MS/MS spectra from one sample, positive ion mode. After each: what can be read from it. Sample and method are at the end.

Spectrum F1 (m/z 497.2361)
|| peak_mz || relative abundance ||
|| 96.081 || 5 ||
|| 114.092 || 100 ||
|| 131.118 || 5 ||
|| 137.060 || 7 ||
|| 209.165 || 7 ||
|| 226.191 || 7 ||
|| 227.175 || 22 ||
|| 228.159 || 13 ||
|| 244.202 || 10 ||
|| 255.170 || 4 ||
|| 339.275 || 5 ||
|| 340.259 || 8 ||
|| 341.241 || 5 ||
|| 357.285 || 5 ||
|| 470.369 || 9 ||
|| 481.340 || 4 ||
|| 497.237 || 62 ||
Unknown. It comes off at 2.3 min.

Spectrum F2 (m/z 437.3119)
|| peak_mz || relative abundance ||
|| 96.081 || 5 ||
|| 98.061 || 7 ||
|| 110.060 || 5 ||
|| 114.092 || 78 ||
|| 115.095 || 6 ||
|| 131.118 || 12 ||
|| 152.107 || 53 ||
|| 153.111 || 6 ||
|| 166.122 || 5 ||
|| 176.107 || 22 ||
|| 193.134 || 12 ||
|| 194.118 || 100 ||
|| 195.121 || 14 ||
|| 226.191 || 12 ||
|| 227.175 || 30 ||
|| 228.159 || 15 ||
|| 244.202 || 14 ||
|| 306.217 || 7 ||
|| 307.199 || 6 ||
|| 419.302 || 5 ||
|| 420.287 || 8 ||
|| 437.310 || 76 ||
No confident match or formula. It comes off at 2.3 min.

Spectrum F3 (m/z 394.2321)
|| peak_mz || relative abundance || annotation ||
|| 87.045 || 1 || C4H7O2+ ||
|| 266.184 || 14 || C12H25N3NaO2+ (loss of C6H8O3) ||
|| 267.187 || 2 ||  ||
|| 377.207 || 1 || C18H30N2NaO5+ (loss of NH3) ||
|| 378.238 || 1 ||  ||
|| 394.231 || 100 || C18H33N3NaO5+ precursor ||
Composition C18H33N3NaO5+; not identified further. It comes off at 2.1 min.

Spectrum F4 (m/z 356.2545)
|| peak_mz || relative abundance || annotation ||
|| 89.060 || 7 ||  ||
|| 95.050 || 6 || C6H7O+ ||
|| 96.081 || 6 || C6H10N+ ||
|| 101.060 || 5 || C5H9O2+ ||
|| 114.092 || 100 || C6H12NO+ ||
|| 115.095 || 7 ||  ||
|| 131.118 || 8 || C6H15N2O+ ||
|| 133.086 || 5 ||  ||
|| 145.050 || 11 || C6H9O4+ ||
|| 208.133 || 17 || C12H18NO2+ (loss of C6H16N2O2) ||
|| 227.175 || 11 || C12H23N2O2+ (loss of C6H11NO2) ||
|| 244.202 || 4 || C12H26N3O2+ (loss of C6H8O2) ||
|| 338.244 || 27 || C18H32N3O3+ (loss of H2O) ||
|| 339.247 || 8 ||  ||
|| 340.260 || 7 ||  ||
|| 356.257 || 7 || C18H34N3O4+ precursor ||
C18H34N3O4+; most likely C18H33N3O4 as [M+H]+. No structure assigned. It comes off at 2.0 min.
Ranked candidates for C18H33N3O4 [M+H]+: 0.13 CC(=O)CCCC(=O)NCCCCCC(=O)NCCCCCC(N)=O (in silico) | 0.87 other

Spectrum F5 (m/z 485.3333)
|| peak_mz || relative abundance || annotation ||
|| 96.081 || 6 || C6H10N+ ||
|| 114.092 || 100 || C6H12NO+ ||
|| 115.095 || 7 ||  ||
|| 131.118 || 8 || C6H15N2O+ ||
|| 209.165 || 8 || C12H21N2O+ ||
|| 226.191 || 6 || C12H24N3O+ ||
|| 227.175 || 42 || C12H23N2O2+ ||
|| 228.159 || 27 || C12H22NO3+ ||
|| 228.179 || 6 ||  ||
|| 229.162 || 4 ||  ||
|| 244.202 || 10 || C12H26N3O2+ ||
|| 340.259 || 43 || C18H34N3O3+ (loss of C6H11NO3) ||
|| 341.244 || 10 || C18H33N2O4+ (loss of C6H12N2O2) ||
|| 467.323 || 20 || C24H43N4O5+ (loss of H2O) ||
|| 468.323 || 9 ||  ||
|| 485.333 || 34 || C24H45N4O6+ precursor ||
C24H45N4O6+; most likely C24H44N4O6 as [M+H]+. No structure assigned. It comes off at 2.4 min.

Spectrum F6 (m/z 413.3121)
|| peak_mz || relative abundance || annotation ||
|| 89.060 || 5 ||  ||
|| 96.081 || 4 || C6H10N+ ||
|| 114.092 || 100 || C6H12NO+ ||
|| 115.095 || 7 ||  ||
|| 131.118 || 5 || C6H15N2O+ ||
|| 226.191 || 5 || C12H24N3O+ (loss of C9H17NO3) ||
|| 227.175 || 17 || C12H23N2O2+ (loss of C9H18N2O2) ||
|| 228.159 || 11 || C12H22NO3+ (loss of C9H19N3O) ||
|| 244.202 || 7 || C12H26N3O2+ (loss of C9H15NO2) ||
|| 340.258 || 6 ||  ||
|| 341.241 || 7 ||  ||
|| 396.286 || 4 || C21H38N3O4+ (loss of NH3) ||
|| 413.312 || 31 || C21H41N4O4+ precursor ||
Tentative composition C21H41N4O4+. It comes off at 2.3 min.

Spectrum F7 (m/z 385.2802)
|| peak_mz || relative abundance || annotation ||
|| 87.045 || 9 || C4H7O2+ ||
|| 89.060 || 14 ||  ||
|| 95.086 || 5 || C7H11+ ||
|| 96.081 || 6 || C6H10N+ ||
|| 103.039 || 21 || C4H7O3+ ||
|| 114.092 || 100 || C6H12NO+ ||
|| 115.095 || 8 ||  ||
|| 131.118 || 6 || C6H15N2O+ ||
|| 133.086 || 9 ||  ||
|| 207.138 || 6 || C13H19O2+ (loss of C6H18N4O2) ||
|| 209.165 || 13 || C12H21N2O+ (loss of C7H16N2O3) ||
|| 226.191 || 7 || C12H24N3O+ (loss of C7H13NO3) ||
|| 227.175 || 17 || C12H23N2O2+ (loss of C7H14N2O2) ||
|| 244.202 || 6 || C12H26N3O2+ (loss of C7H11NO2) ||
|| 255.170 || 5 || C13H23N2O3+ (loss of C6H14N2O) ||
|| 322.249 || 30 || C18H32N3O2+ (loss of CH5NO2) ||
|| 323.252 || 8 ||  ||
|| 340.259 || 48 || C18H34N3O3+ (loss of CH3NO) ||
|| 341.262 || 12 ||  ||
|| 357.286 || 8 || C18H37N4O3+ (loss of CO) ||
|| 385.281 || 23 || C19H37N4O4+ precursor ||
C19H37N4O4+; most likely C19H36N4O4 as [M+H]+. No structure assigned. It comes off at 2.0 min.
Ranked candidates for C19H36N4O4 [M+H]+: 0.13 NC(=O)CCCCCNC(=O)CCCCCNC(=O)CCCCCNC=O (in silico) | 0.87 other

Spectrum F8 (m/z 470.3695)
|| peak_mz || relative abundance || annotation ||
|| 96.081 || 7 || C6H10N+ ||
|| 113.108 || 3 || C6H13N2+ ||
|| 114.092 || 31 || C6H12NO+ ||
|| 115.096 || 2 ||  ||
|| 131.118 || 6 || C6H15N2O+ ||
|| 209.165 || 10 || C12H21N2O+ ||
|| 226.191 || 4 || C12H24N3O+ ||
|| 227.175 || 21 || C12H23N2O2+ ||
|| 228.160 || 2 || C12H22NO3+ ||
|| 228.179 || 3 ||  ||
|| 244.202 || 12 || C12H26N3O2+ ||
|| 245.205 || 2 ||  ||
|| 322.249 || 8 || C18H32N3O2+ (loss of C6H16N2O2) ||
|| 339.276 || 3 || C18H35N4O2+ (loss of C6H13NO2) ||
|| 340.258 || 9 ||  ||
|| 357.286 || 16 || C18H37N4O3+ (loss of C6H11NO) ||
|| 358.289 || 5 ||  ||
|| 425.148 || 2 ||  ||
|| 452.359 || 4 || C24H46N5O3+ (loss of H2O) ||
|| 453.344 || 8 || C24H45N4O4+ (loss of NH3) ||
|| 454.348 || 2 ||  ||
|| 470.370 || 100 || C24H48N5O4+ precursor ||
Composition C24H48N5O4+; not identified further. It comes off at 1.9 min.

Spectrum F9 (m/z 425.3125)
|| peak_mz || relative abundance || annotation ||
|| 114.092 || 100 || C6H12NO+ ||
|| 115.095 || 6 ||  ||
|| 131.118 || 5 || C6H15N2O+ ||
|| 226.191 || 5 || C12H24N3O+ (loss of C10H17NO3) ||
|| 227.175 || 14 || C12H23N2O2+ (loss of C10H18N2O2) ||
|| 228.159 || 10 || C12H22NO3+ (loss of C10H19N3O) ||
|| 244.202 || 7 || C12H26N3O2+ (loss of C10H15NO2) ||
|| 341.241 || 5 ||  ||
|| 425.312 || 25 || C22H41N4O4+ precursor ||
C22H41N4O4+; most likely C22H40N4O4 as [M+H]+. No structure assigned. It comes off at 2.4 min.
Ranked candidates for C22H40N4O4 [M+H]+: 0.08 O=C1CCCCCNC(=O)CCCCCNC(=O)CCCNC(=O)CCCCCN1 (in silico) | 0.03 CC1CC(=O)NCCCCCC(=O)NCCCCCC(=O)NCCCCCC(=O)N1 (in silico) | 0.89 other

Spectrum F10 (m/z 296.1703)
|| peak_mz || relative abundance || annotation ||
|| 87.045 || 39 || C4H7O2+ ||
|| 89.060 || 61 || C4H9O2+ ||
|| 96.081 || 9 ||  ||
|| 99.045 || 5 || C5H7O2+ (loss of C7H19NO5) ||
|| 103.039 || 100 || C4H7O3+ (loss of C8H19NO4) ||
|| 103.076 || 11 || C5H11O2+ (loss of C7H15NO5) ||
|| 104.043 || 5 ||  ||
|| 114.092 || 13 ||  ||
|| 131.070 || 29 || C6H11O3+ (loss of C6H15NO4) ||
|| 133.065 || 6 || C9H9O+ (loss of C3H17NO6) ||
|| 133.086 || 26 ||  ||
|| 147.065 || 14 || C6H11O4+ (loss of C6H15NO3) ||
|| 163.097 || 6 || C7H15O4+ (loss of C5H11NO3) ||
|| 165.113 || 4 || C7H17O4+ (loss of C5H9NO3) ||
|| 175.096 || 15 || C8H15O4+ (loss of C4H11NO3) ||
|| 177.112 || 17 || C8H17O4+ (loss of C4H9NO3) ||
|| 191.091 || 11 || C8H15O5+ (loss of C4H11NO2) ||
|| 251.149 || 10 || C11H23O6+ (loss of CH3NO) ||
|| 269.160 || 12 || C11H25O7+ (loss of HCN) ||
|| 279.143 || 25 || C12H23O7+ (loss of NH3) ||
|| 280.152 || 5 ||  ||
|| 296.171 || 13 || C12H26NO7+ precursor ||
Composition C12H26NO7+; not identified further. It comes off at 2.0 min.

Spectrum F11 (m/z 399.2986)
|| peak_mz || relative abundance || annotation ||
|| 103.039 || 6 || C4H7O3+ ||
|| 114.092 || 100 || C6H12NO+ ||
|| 115.095 || 7 ||  ||
|| 131.118 || 5 || C6H15N2O+ ||
|| 226.191 || 4 || C12H24N3O+ (loss of C8H15NO3) ||
|| 227.175 || 18 || C12H23N2O2+ (loss of C8H16N2O2) ||
|| 228.159 || 10 || C12H22NO3+ (loss of C8H17N3O) ||
|| 244.202 || 8 || C12H26N3O2+ (loss of C8H13NO2) ||
|| 338.244 || 4 || C18H32N3O3+ (loss of C2H7NO) ||
|| 341.241 || 5 ||  ||
|| 399.297 || 25 || C20H39N4O4+ precursor ||
C20H39N4O4+; most likely C20H38N4O4 as [M+H]+. No structure assigned. It comes off at 2.1 min.
Ranked candidates for C20H38N4O4 [M+H]+: 0.13 CC(=O)NCCCCCC(=O)NCCCCCC(=O)NCCCCCC(N)=O (in silico) | 0.05 6-acetamido-N-[4-(6-acetamidohexanoylamino)butyl]hexanamide, CC(=O)NCCCCCC(=O)NCCCCNC(=O)CCCCCNC(C)=O | 0.82 other

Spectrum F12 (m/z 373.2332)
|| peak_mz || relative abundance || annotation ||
|| 96.081 || 4 || C6H10N+ ||
|| 102.092 || 5 || C5H12NO+ ||
|| 114.092 || 96 || C6H12NO+ ||
|| 115.095 || 7 ||  ||
|| 132.102 || 5 || C6H14NO2+ ||
|| 228.159 || 100 || C12H22NO3+ (loss of C6H11NO3) ||
|| 229.163 || 16 ||  ||
|| 355.223 || 16 || C18H31N2O5+ (loss of H2O) ||
|| 356.226 || 4 ||  ||
|| 373.233 || 10 || C18H33N2O6+ precursor ||
C18H33N2O6+; most likely C18H32N2O6 as [M+H]+. No structure assigned. It comes off at 2.4 min.
Ranked candidates for C18H32N2O6 [M+H]+: 0.16 O=C(O)CCCCCNC(=O)CCCCCNC(=O)CCCCC(=O)O (in silico) | 0.05 O=C(O)CCCCCNC(=O)CCCCC(=O)NCCCCCC(=O)O | 0.79 other

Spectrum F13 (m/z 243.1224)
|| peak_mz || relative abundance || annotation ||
|| 79.055 || 12 || C6H7+ (loss of C6H12O5) ||
|| 81.070 || 21 || C6H9+ (loss of C6H10O5) ||
|| 95.050 || 23 || C6H7O+ (loss of C6H12O4) ||
|| 95.086 || 31 || C7H11+ (loss of C5H8O5) ||
|| 99.044 || 13 || C5H7O2+ (loss of C7H12O3) ||
|| 102.092 || 10 ||  ||
|| 105.070 || 16 || C8H9+ (loss of C4H10O5) ||
|| 107.086 || 11 || C8H11+ (loss of C4H8O5) ||
|| 109.065 || 9 || C7H9O+ (loss of C5H10O4) ||
|| 114.092 || 87 ||  ||
|| 123.081 || 100 || C8H11O+ (loss of C4H8O4) ||
|| 124.084 || 12 ||  ||
|| 125.096 || 14 || C8H13O+ (loss of C4H6O4) ||
|| 141.091 || 21 || C8H13O2+ (loss of C4H6O3) ||
|| 149.096 || 13 || C10H13O+ (loss of C2H6O4) ||
|| 151.075 || 36 || C9H11O2+ (loss of C3H8O3) ||
|| 153.091 || 14 || C9H13O2+ (loss of C3H6O3) ||
|| 169.086 || 11 || C9H13O3+ (loss of C3H6O2) ||
|| 170.117 || 11 ||  ||
|| 187.097 || 19 || C9H15O4+ (loss of C3H4O) ||
|| 207.138 || 17 ||  ||
|| 243.122 || 26 || C12H19O5+ precursor ||
Composition C12H19O5+; not identified further. It comes off at 2.1 min.

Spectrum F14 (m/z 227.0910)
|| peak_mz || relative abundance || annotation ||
|| 95.050 || 26 || C6H7O+ (loss of C5H8O4) ||
|| 96.081 || 17 ||  ||
|| 99.044 || 38 || C5H7O2+ (loss of C6H8O3) ||
|| 109.065 || 20 || C7H9O+ (loss of C4H6O4) ||
|| 114.055 || 13 ||  ||
|| 114.092 || 14 ||  ||
|| 123.081 || 17 || C8H11O+ (loss of C3H4O4) ||
|| 135.080 || 15 || C9H11O+ (loss of C2H4O4) ||
|| 139.075 || 16 || C8H11O2+ (loss of C3H4O3) ||
|| 151.075 || 11 || C9H11O2+ (loss of C2H4O3) ||
|| 153.091 || 12 || C9H13O2+ (loss of C2H2O3) ||
|| 155.070 || 11 || C8H11O3+ (loss of C3H4O2) ||
|| 166.063 || 18 || C9H10O3+• ||
|| 167.070 || 100 || C9H11O3+ (loss of C2H4O2) ||
|| 169.122 || 10 ||  ||
|| 178.062 || 54 || C10H10O3+• ||
|| 181.086 || 22 || C10H13O3+ (loss of CH2O2) ||
|| 182.117 || 11 ||  ||
|| 195.065 || 19 || C10H11O4+ (loss of CH4O) ||
|| 209.081 || 48 || C11H13O4+ (loss of H2O) ||
|| 210.112 || 21 ||  ||
|| 227.090 || 40 || C11H15O5+ precursor ||
Composition C11H15O5+; not identified further. Possibly formed in the source. It comes off at 1.9 min.

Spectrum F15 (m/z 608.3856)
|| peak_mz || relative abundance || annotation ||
|| 87.045 || 13 || C4H7O2+ ||
|| 89.060 || 100 || C4H9O2+ ||
|| 90.063 || 5 ||  ||
|| 114.092 || 8 ||  ||
|| 131.070 || 5 || C6H11O3+ ||
|| 133.086 || 66 ||  ||
|| 134.089 || 5 ||  ||
|| 177.112 || 20 || C8H17O4+ ||
|| 591.358 || 6 || C26H55O14+ (loss of NH3) ||
Composition C26H58NO14+; not identified further. It comes off at 2.5 min.

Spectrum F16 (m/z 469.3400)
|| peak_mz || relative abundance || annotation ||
|| 95.050 || 5 || C6H7O+ ||
|| 96.081 || 7 || C6H10N+ ||
|| 114.092 || 100 || C6H12NO+ ||
|| 115.095 || 7 ||  ||
|| 131.118 || 6 || C6H15N2O+ ||
|| 208.133 || 10 || C12H18NO2+ ||
|| 209.165 || 5 || C12H21N2O+ ||
|| 226.191 || 6 || C12H24N3O+ ||
|| 227.175 || 21 || C12H23N2O2+ ||
|| 228.159 || 13 || C12H22NO3+ ||
|| 244.202 || 9 || C12H26N3O2+ ||
|| 339.276 || 5 || C18H35N4O2+ (loss of C6H10O3) ||
|| 340.258 || 6 ||  ||
|| 341.240 || 5 ||  ||
|| 451.328 || 27 || C24H43N4O4+ (loss of H2O) ||
|| 452.330 || 10 ||  ||
|| 453.348 || 5 ||  ||
|| 469.339 || 12 || C24H45N4O5+ precursor ||
C24H45N4O5+; most likely C24H44N4O5 as [M+H]+. No structure assigned. It comes off at 2.3 min.
Ranked candidates for C24H44N4O5 [M+H]+: 0.12 CC(=O)CCCC(=O)NCCCCCC(=O)NCCCCCC(=O)NCCCCCC(N)=O (in silico) | 0.88 other

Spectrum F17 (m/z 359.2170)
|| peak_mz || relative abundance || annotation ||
|| 86.097 || 7 || C5H12N+ ||
|| 96.081 || 6 || C6H10N+ ||
|| 114.092 || 100 || C6H12NO+ ||
|| 115.095 || 7 ||  ||
|| 132.102 || 7 || C6H14NO2+ ||
|| 137.060 || 4 || C8H9O2+ ||
|| 163.075 || 29 || C10H11O2+ (loss of C7H20N2O4) ||
|| 167.070 || 10 || C9H11O3+ (loss of C8H20N2O3) ||
|| 181.049 || 16 || C9H9O4+ (loss of C8H22N2O2) ||
|| 189.091 || 15 || C12H13O2+ (loss of C5H18N2O4) ||
|| 193.086 || 19 || C11H13O3+ (loss of C6H18N2O3) ||
|| 207.101 || 5 ||  ||
|| 228.159 || 65 || C12H22NO3+ (loss of C5H9NO3) ||
|| 229.163 || 12 ||  ||
|| 341.207 || 17 || C17H29N2O5+ (loss of H2O) ||
|| 342.211 || 5 ||  ||
|| 359.216 || 7 || C17H31N2O6+ precursor ||
Tentative composition C17H31N2O6+. It comes off at 2.3 min.

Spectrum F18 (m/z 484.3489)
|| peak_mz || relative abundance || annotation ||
|| 96.081 || 8 || C6H10N+ ||
|| 114.092 || 100 || C6H12NO+ ||
|| 115.095 || 8 ||  ||
|| 128.071 || 12 || C6H10NO2+ ||
|| 131.118 || 8 || C6H15N2O+ ||
|| 209.165 || 9 || C12H21N2O+ ||
|| 210.149 || 4 || C12H20NO2+ ||
|| 226.191 || 6 || C12H24N3O+ ||
|| 227.175 || 59 || C12H23N2O2+ ||
|| 228.159 || 10 ||  ||
|| 228.179 || 8 ||  ||
|| 244.202 || 12 || C12H26N3O2+ ||
|| 340.259 || 60 || C18H34N3O3+ (loss of C6H12N2O2) ||
|| 341.265 || 14 ||  ||
|| 354.238 || 5 || C18H32N3O4+ (loss of C6H14N2O) ||
|| 357.286 || 16 || C18H37N4O3+ (loss of C6H9NO2) ||
|| 466.339 || 4 || C24H44N5O4+ (loss of H2O) ||
|| 467.323 || 27 || C24H43N4O5+ (loss of NH3) ||
|| 468.325 || 8 ||  ||
|| 484.349 || 47 || C24H46N5O5+ precursor ||
C24H46N5O5+; most likely C24H45N5O5 as [M+H]+. No structure assigned. It comes off at 2.1 min.
Ranked candidates for C24H45N5O5 [M+H]+: 0.19 NC(=O)CCCCCNC(=O)CCCCCNC(=O)CCCCCNC(=O)CCCCC(N)=O (in silico) | 0.81 other

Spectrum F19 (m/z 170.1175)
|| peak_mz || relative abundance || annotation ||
|| 79.055 || 35 || C6H7+ (loss of C3H9NO2) ||
|| 81.070 || 14 || C6H9+ (loss of C3H7NO2) ||
|| 83.086 || 63 || C6H11+ (loss of C3H5NO2) ||
|| 86.061 || 13 || C4H8NO+ (loss of C5H8O) ||
|| 89.071 || 5 ||  ||
|| 93.070 || 20 || C7H9+ (loss of C2H7NO2) ||
|| 97.102 || 100 || C7H13+ (loss of C2H3NO2) ||
|| 98.105 || 8 ||  ||
|| 100.076 || 6 || C5H10NO+ (loss of C4H6O) ||
|| 100.112 || 12 || C6H14N+ (loss of C3H2O2) ||
|| 107.086 || 89 || C8H11+ (loss of CH5NO2) ||
|| 108.089 || 9 ||  ||
|| 109.101 || 13 || C8H13+ (loss of CH3NO2) ||
|| 111.081 || 10 || C7H11O+ (loss of C2H5NO) ||
|| 124.112 || 45 || C8H14N+ (loss of CH2O2) ||
|| 125.096 || 98 || C8H13O+ (loss of CH3NO) ||
|| 126.100 || 10 ||  ||
|| 135.080 || 43 || C9H11O+ (loss of H2O + NH3) ||
|| 142.123 || 34 || C8H16NO+ (loss of CO) ||
|| 152.107 || 9 || C9H14NO+ (loss of H2O) ||
|| 153.091 || 22 || C9H13O2+ (loss of NH3) ||
|| 170.117 || 72 || C9H16NO2+ precursor ||
Composition C9H16NO2+; not identified further. It comes off at 2.2 min.
Ranked candidates for C9H17NO3 [M+H-H2O]+: 0.10 9-amino-9-oxononanoic acid, NC(=O)CCCCCCCC(=O)O | 0.90 other

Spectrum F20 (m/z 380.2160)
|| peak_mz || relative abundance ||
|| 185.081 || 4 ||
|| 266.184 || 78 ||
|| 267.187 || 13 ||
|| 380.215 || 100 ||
No annotation. It comes off at 1.9 min.

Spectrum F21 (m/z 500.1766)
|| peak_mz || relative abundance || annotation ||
|| 114.092 || 25 ||  ||
|| 155.070 || 4 || C8H11O3+ ||
|| 181.049 || 100 || C9H9O4+ ||
|| 182.053 || 12 ||  ||
|| 199.060 || 8 || C9H11O5+ ||
|| 228.159 || 6 || C12H22NO3+ ||
|| 325.092 || 8 || C15H17O8+ (loss of C7H13NO4) ||
|| 343.102 || 4 || C15H19O9+ (loss of C7H11NO3) ||
Composition C22H30NO12+; not identified further. It comes off at 2.5 min.

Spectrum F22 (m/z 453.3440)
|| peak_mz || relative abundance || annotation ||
|| 96.081 || 9 || C6H10N+ ||
|| 100.113 || 12 || C6H14N+ ||
|| 113.108 || 3 || C6H13N2+ ||
|| 114.092 || 62 || C6H12NO+ ||
|| 115.095 || 3 ||  ||
|| 128.071 || 3 || C6H10NO2+ ||
|| 181.049 || 8 || C9H9O4+ ||
|| 182.154 || 4 || C11H20NO+ ||
|| 209.165 || 26 || C12H21N2O+ ||
|| 210.149 || 10 || C12H20NO2+ ||
|| 210.168 || 4 ||  ||
|| 226.191 || 8 || C12H24N3O+ ||
|| 227.175 || 8 || C12H23N2O2+ ||
|| 228.159 || 16 || C12H22NO3+ ||
|| 322.249 || 10 || C18H32N3O2+ (loss of C6H13NO2) ||
|| 336.227 || 3 ||  ||
|| 340.260 || 3 || C18H34N3O3+ (loss of C6H11NO) ||
|| 341.240 || 4 ||  ||
|| 357.285 || 4 || C18H37N4O3+ (loss of C6H8O) ||
|| 435.333 || 28 || C24H43N4O3+ (loss of H2O) ||
|| 436.336 || 9 ||  ||
|| 453.343 || 100 || C24H45N4O4+ precursor ||
Composition C24H45N4O4+; not identified further. Class: Lactams. It comes off at 2.5 min.

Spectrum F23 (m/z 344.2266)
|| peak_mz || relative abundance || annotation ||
|| 89.060 || 100 || C4H9O2+ ||
|| 90.064 || 6 ||  ||
|| 114.092 || 22 ||  ||
|| 133.086 || 71 ||  ||
|| 134.089 || 6 ||  ||
|| 177.112 || 18 || C8H17O4+ (loss of C6H17NO4) ||
|| 227.175 || 5 ||  ||
|| 244.202 || 11 ||  ||
|| 326.243 || 8 ||  ||
|| 327.201 || 38 || C14H31O8+ (loss of NH3) ||
|| 328.204 || 7 ||  ||
Composition C14H34NO8+; not identified further. It comes off at 1.9 min.

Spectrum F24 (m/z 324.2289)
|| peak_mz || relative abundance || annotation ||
|| 98.060 || 6 || C5H8NO+ ||
|| 110.060 || 5 || C6H8NO+ ||
|| 114.092 || 36 || C6H12NO+ ||
|| 131.118 || 11 || C6H15N2O+ (loss of C11H15NO2) ||
|| 152.107 || 59 || C9H14NO+ (loss of C8H16N2O2) ||
|| 153.110 || 6 ||  ||
|| 166.123 || 4 || C10H16NO+ (loss of C7H14N2O2) ||
|| 176.107 || 23 ||  ||
|| 193.134 || 7 || C11H17N2O+ (loss of C6H13NO2) ||
|| 194.118 || 100 || C11H16NO2+ (loss of C6H14N2O) ||
|| 195.121 || 14 ||  ||
|| 324.227 || 45 || C17H30N3O3+ precursor ||
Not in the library, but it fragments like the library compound (CC(=O)NCCCCNCc1ccco1) offset by +113.0841 = +C6H11NO. That gives C17H29N3O3 ([M+H]+). The link is tentative. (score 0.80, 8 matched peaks). It comes off at 1.9 min.

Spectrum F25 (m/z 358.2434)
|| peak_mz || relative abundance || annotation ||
|| 86.097 || 8 ||  ||
|| 87.045 || 6 || C4H7O2+ ||
|| 89.060 || 78 || C4H9O2+ ||
|| 100.076 || 16 ||  ||
|| 103.076 || 99 || C5H11O2+ ||
|| 104.079 || 7 ||  ||
|| 107.049 || 4 || C7H7O+ ||
|| 114.092 || 100 ||  ||
|| 115.095 || 5 ||  ||
|| 131.118 || 5 ||  ||
|| 133.086 || 57 ||  ||
|| 134.089 || 5 ||  ||
|| 144.102 || 6 ||  ||
|| 147.102 || 42 || C7H15O3+ ||
|| 177.112 || 16 || C8H17O4+ (loss of C7H19NO4) ||
|| 214.144 || 23 ||  ||
|| 227.175 || 10 ||  ||
|| 228.159 || 10 || C12H22NO3+ (loss of C3H14O5) ||
|| 244.202 || 4 ||  ||
|| 314.244 || 27 ||  ||
|| 341.216 || 40 || C15H33O8+ (loss of NH3) ||
|| 342.220 || 8 ||  ||
Composition C15H36NO8+; not identified further. It comes off at 2.2 min.

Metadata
Source given for the study: environmental samples
Instrument: Q Exactive
Study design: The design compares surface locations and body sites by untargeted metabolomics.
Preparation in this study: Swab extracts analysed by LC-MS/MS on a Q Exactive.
Material: car surface swab
Project: MS Human habitat Group 3
